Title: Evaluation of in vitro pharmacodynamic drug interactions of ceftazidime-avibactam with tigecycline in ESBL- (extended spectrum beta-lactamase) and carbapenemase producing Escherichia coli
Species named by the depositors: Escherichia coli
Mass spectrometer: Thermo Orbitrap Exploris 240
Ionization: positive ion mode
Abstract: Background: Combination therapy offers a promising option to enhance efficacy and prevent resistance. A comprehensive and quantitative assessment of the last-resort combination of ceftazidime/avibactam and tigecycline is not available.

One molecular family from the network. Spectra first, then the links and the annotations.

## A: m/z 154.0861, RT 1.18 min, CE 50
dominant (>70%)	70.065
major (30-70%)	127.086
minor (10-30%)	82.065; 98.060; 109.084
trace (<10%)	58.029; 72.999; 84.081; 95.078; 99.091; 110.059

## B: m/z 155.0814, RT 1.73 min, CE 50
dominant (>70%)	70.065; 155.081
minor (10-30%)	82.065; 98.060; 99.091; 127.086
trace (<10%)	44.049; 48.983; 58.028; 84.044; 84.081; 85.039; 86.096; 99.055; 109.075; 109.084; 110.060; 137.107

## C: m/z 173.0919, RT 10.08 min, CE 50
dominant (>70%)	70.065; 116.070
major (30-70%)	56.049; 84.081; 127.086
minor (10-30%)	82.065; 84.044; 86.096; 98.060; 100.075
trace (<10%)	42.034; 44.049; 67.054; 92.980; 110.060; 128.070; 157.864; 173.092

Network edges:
B - A: 0.995 (+N -CH)
C - B: 18.011 (+H2O)

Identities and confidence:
B: Cyclo-prolylglycine, O=C1NCC(=O)N2CCCC12 or a close isomer (C7H10N2O2, [M+H]+).
A: The ion is C8H12NO2+. Estimated probability 1.00.
C: The ion is C7H13N2O3+.
